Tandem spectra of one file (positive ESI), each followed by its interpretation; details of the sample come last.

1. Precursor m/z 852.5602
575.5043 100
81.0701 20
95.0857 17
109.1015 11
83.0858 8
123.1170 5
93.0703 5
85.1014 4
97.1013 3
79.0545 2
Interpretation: PI 34:2, C43H79O13P, [M+NH4]+; phosphatidylinositol by its class-specific fragments. RT = 5.0 min.
Annotated peaks: 81.0701 C6H9+; 83.0858 C6H11+; 93.0703 C7H9+; 95.0857 C7H11+; 109.1015 C8H13+; 123.1170 C9H15+; 575.5043 C37H67O4+

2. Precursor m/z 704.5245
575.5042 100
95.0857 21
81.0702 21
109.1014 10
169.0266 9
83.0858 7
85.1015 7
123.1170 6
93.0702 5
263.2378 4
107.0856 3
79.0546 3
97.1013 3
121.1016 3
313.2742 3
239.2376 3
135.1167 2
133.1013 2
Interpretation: The ion is C38H75NO8P+. Likely class: Glycerophospholipids. RT = 5.0 min.
Annotated peaks: 81.0702 C6H9+; 83.0858 C6H11+; 85.1015 C6H13+; 93.0702 C7H9+; 95.0857 C7H11+; 109.1014 C8H13+; 123.1170 C9H15+; 169.0266 C4H10O5P+; 263.2378 C18H31O+; 575.5042 C37H67O4+

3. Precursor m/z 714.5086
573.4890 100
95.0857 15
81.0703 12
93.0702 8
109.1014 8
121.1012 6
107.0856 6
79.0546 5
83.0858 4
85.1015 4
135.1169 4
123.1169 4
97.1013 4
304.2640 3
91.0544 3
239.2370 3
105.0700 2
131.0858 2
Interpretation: [M+H]+ of PE 34:3, C39H72NO8P (rule-based lipid annotation). RT = 4.9 min.
Annotated peaks: 79.0546 C6H7+; 81.0703 C6H9+; 83.0858 C6H11+; 85.1015 C6H13+; 93.0702 C7H9+; 95.0857 C7H11+; 107.0856 C8H11+; 109.1014 C8H13+; 573.4890 C37H65O4+

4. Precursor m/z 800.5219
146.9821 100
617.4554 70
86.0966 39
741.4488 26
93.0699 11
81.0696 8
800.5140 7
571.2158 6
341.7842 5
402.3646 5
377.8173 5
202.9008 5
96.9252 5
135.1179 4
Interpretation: C44H76NNaO8P+; most likely C44H76NO8P as [M+Na]+. No structure assigned. Likely class: Glycerophospholipids. RT = 4.9 min.
Annotated peaks: 81.0696 C6H9+; 86.0966 C5H12N+; 93.0699 C7H9+; 135.1179 C10H15+; 146.9821 C2H5NaO4P+; 741.4488 C41H67NaO8P+ (C3H9N lost); 800.5140 C44H76NNaO8P+ (precursor)

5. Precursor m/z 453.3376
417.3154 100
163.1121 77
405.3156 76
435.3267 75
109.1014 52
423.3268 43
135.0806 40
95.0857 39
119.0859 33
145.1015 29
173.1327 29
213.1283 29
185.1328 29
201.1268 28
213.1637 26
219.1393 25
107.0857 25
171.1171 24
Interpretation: The ion is C30H45O3+. Likely class: Prenol lipids. RT = 4.9 min.
Annotated peaks: 95.0857 C7H11+; 107.0857 C8H11+; 109.1014 C8H13+; 119.0859 C9H11+; 135.0806 C9H11O+; 145.1015 C11H13+; 163.1121 C11H15O+; 171.1171 C13H15+; 173.1327 C13H17+; 185.1328 C14H17+; 201.1268 C14H17O+; 213.1283 C15H17O+; 213.1637 C16H21+; 405.3156 C29H41O+ (CH4O2 lost); 417.3154 C30H41O+ (2 H2O lost); 423.3268 C29H43O2+ (CH2O lost); 435.3267 C30H43O2+ (H2O lost)

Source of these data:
Sample origin: Cucumis melo
Mass spectrometer: Q Exactive
Preparation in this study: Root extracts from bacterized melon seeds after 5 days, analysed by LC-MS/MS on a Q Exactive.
Sample metadata: time: 5 days; setting: root position: inicio; material: seed root; treatment: uninoculated control
Data set: Bacterized roots 3
